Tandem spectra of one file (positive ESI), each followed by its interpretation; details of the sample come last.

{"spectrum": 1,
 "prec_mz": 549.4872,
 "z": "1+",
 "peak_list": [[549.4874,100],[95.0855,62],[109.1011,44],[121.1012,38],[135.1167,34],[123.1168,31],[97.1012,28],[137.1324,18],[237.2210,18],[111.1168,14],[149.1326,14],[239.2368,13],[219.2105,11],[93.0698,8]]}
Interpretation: Ion formula C35H65O4+; adduct and structure open. Estimated probability 0.99. Elutes at 24.3 min.

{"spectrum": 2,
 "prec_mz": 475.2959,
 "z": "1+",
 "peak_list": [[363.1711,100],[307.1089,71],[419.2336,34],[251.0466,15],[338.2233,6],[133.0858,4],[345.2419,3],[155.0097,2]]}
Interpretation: Likely formula C28H43O4P ([M+H]+, ion C28H44O4P+). Likely class: Organic phosphoric acids and derivatives. Estimated probability 0.99. Elutes at 24.9 min.
Structure candidates for C28H43O4P [M+H]+, most likely first: bis(2,4-ditert-butylphenyl) hydrogen phosphate, CC(C)(C)c1ccc(OP(=O)(O)Oc2ccc(C(C)(C)C)cc2C(C)(C)C)c(C(C)(C)C)c1 35%; other 65%

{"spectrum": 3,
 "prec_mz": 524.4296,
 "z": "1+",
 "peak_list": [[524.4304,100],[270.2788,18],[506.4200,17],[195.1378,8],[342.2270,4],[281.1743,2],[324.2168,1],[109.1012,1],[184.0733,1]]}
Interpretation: Assigned ions: 506.4200 C31H56NO4+, 270.2788 C17H36NO+. Tentative composition C31H58NO5+. Estimated probability 0.60. Elutes at 25.0 min.

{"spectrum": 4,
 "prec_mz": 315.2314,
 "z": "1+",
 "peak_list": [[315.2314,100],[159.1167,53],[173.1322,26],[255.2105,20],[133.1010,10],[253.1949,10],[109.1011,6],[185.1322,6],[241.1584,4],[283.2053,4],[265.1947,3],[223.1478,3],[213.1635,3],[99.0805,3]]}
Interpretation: Fragment formulas: 255.2105 C19H27+, 173.1322 C13H17+, 159.1167 C12H15+, 133.1010 C10H13+. Likely formula C21H30O2 ([M+H]+, ion C21H31O2+). Likely class: Prenol lipids. Estimated probability 0.98. Elutes at 22.8 min.
Structure candidates for C21H30O2 [M+H]+, most likely first: Methyl dehydroabietate, COC(=O)C1(C)CCCC2(C)c3ccc(C(C)C)cc3CCC12 49%; Cc1c(C(C)C)ccc2c1CCC1C(C)(C(=O)O)CCCC21C 6%; other 45%

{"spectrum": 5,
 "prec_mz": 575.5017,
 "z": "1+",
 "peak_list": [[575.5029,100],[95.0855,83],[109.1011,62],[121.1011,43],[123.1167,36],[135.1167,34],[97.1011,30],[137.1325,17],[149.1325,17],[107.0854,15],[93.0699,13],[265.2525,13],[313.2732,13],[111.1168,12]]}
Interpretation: Fragments: 121.1011 C9H13+, 109.1011 C8H13+, 95.0855 C7H11+. Ion formula C37H67O4+; adduct and structure open. Estimated probability 0.99. Elutes at 25.2 min.

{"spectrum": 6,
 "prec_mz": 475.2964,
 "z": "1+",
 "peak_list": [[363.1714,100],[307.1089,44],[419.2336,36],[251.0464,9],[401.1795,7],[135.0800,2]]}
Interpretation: Fragments: 419.2336 C24H36O4P+, 363.1714 C20H28O4P+, 307.1089 C16H20O4P+, 251.0464 C12H12O4P+. Likely formula C28H43O4P ([M+H]+, ion C28H44O4P+). Likely class: Organic phosphoric acids and derivatives. Estimated probability 0.99. Elutes at 21.8 min.
Structure candidates for C28H43O4P [M+H]+, most likely first: bis(2,4-ditert-butylphenyl) hydrogen phosphate, CC(C)(C)c1ccc(OP(=O)(O)Oc2ccc(C(C)(C)C)cc2C(C)(C)C)c(C(C)(C)C)c1 35%; other 65%

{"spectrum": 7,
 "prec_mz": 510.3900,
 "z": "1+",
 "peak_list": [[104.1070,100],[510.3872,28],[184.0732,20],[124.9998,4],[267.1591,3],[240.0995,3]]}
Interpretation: Diagnostic: 184.0732 phosphocholine head group, 104.1070 choline. [M+H]+ of LPC O-18:0, C26H56NO6P; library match, given at the level the spectrum supports. The spectrum gives chain length, not branching or attachment site. (ether lysophosphatidylcholine). Elutes at 23.2 min.

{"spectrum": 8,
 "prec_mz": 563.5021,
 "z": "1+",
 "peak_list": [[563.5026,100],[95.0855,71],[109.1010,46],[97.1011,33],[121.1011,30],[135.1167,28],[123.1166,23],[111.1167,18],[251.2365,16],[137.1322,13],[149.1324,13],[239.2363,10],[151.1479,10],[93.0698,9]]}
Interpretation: Fragments: 109.1010 C8H13+, 97.1011 C7H13+, 95.0855 C7H11+. Ion formula C36H67O4+; adduct and structure open. Likely class: Glycerolipids. Estimated probability 0.99. Elutes at 25.2 min.

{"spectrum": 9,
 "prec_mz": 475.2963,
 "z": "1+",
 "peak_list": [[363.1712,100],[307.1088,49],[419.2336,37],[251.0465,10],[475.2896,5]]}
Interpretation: Peaks explained: 363.1712 C20H28O4P+, 307.1088 C16H20O4P+. Likely formula C28H43O4P ([M+H]+, ion C28H44O4P+). Likely class: Organic phosphoric acids and derivatives. Estimated probability 0.99. Elutes at 22.8 min.
Structure candidates for C28H43O4P [M+H]+, most likely first: bis(2,4-ditert-butylphenyl) hydrogen phosphate, CC(C)(C)c1ccc(OP(=O)(O)Oc2ccc(C(C)(C)C)cc2C(C)(C)C)c(C(C)(C)C)c1 36%; other 64%

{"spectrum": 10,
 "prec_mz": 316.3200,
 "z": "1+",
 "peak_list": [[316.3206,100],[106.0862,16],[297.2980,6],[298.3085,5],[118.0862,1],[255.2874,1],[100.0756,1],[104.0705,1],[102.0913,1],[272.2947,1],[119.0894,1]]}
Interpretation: Ion formula C19H42NO2+; adduct and structure open. Estimated probability 0.95. Elutes at 23.9 min.

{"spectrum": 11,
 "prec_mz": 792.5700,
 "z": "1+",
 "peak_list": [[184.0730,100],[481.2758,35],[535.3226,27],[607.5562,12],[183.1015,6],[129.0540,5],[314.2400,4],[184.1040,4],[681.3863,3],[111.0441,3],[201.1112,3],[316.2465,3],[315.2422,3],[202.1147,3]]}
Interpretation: Likely formula C42H82NO10P ([M+H]+, ion C42H83NO10P+). Likely class: Glycerophospholipids. Estimated probability 0.95. Elutes at 25.5 min.

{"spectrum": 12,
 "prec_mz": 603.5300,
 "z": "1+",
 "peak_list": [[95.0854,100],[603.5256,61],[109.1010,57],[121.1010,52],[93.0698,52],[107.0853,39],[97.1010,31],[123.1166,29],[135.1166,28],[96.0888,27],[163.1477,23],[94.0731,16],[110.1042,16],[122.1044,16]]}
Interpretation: Peaks explained: 121.1010 C9H13+, 109.1010 C8H13+, 95.0854 C7H11+, 93.0698 C7H9+. The ion is best explained as C39H71O4+. Elutes at 25.3 min.

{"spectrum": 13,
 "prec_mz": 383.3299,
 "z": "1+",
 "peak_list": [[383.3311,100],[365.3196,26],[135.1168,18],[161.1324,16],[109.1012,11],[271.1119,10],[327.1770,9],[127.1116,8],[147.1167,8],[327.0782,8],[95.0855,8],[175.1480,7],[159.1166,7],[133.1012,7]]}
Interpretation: Ion formula C27H43O+; adduct and structure open. Likely class: Steroids and steroid derivatives. Estimated probability 1.00. Elutes at 21.8 min.

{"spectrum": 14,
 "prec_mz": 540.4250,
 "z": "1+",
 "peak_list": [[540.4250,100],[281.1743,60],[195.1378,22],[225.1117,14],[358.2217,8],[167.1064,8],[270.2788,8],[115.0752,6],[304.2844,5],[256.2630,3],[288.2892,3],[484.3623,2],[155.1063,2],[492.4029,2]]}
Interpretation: Tentative composition C31H58NO6+. Estimated probability 0.88. Elutes at 22.4 min.

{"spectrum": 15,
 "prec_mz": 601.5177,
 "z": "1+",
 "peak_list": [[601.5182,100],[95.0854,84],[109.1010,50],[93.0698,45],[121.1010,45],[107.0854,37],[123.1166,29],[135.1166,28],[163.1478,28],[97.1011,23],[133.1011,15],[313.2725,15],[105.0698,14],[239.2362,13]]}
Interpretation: Likely formula C39H70O5 ([M+H-H2O]+, ion C39H69O4+). Likely class: Glycerolipids. Estimated probability 0.96. Elutes at 25.4 min.

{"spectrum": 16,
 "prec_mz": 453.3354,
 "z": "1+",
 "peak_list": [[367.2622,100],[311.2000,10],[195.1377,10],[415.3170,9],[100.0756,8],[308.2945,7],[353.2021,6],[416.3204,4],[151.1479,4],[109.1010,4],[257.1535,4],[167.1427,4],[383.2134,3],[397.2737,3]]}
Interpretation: Ion formula C30H45O3+; adduct and structure open. Estimated probability 0.97. Elutes at 23.0 min.

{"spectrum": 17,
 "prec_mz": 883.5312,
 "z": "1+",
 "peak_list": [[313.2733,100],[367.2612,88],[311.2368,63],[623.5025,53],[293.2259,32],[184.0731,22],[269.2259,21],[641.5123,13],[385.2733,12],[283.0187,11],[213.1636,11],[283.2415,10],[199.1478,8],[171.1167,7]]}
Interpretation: [M+H]+ of PI 38:6, C47H79O13P. Estimated probability 0.96. Elutes at 24.0 min.

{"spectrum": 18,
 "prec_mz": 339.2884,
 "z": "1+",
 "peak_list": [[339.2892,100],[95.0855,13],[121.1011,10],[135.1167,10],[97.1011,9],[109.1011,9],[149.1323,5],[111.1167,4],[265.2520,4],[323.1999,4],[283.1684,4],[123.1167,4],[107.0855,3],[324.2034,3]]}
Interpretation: Ion formula C21H39O3+; adduct and structure open. Estimated probability 1.00. Elutes at 24.7 min.

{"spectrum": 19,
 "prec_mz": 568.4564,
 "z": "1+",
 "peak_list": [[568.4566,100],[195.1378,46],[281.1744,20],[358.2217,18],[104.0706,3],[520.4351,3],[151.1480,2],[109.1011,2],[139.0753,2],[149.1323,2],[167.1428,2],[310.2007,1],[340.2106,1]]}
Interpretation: Tentative composition C33H62NO6+. Estimated probability 0.54. Elutes at 23.2 min.

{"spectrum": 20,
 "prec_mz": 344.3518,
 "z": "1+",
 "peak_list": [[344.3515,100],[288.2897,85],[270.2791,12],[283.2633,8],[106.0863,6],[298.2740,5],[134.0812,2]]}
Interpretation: Ion formula C21H46NO2+; adduct and structure open. Estimated probability 0.97. Elutes at 24.0 min.

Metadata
Organism or sample type: Homo sapiens
Mass spectrometer: LTQ Orbitrap Velos
Preparation in this study: Lipids extracted from infected cells; LC-MS on LTQ Orbitrap Velos in positive ionization mode.
Dose: MOI 5
Treatment: icSARS-CoV infection
Method: lipidomics, positive ionization, LTQ Orbitrap Velos
Material: cells
Time: 48 h post-infection
Strain: 2B4
Study: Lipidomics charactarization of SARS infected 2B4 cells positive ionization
Keywords: proteomics
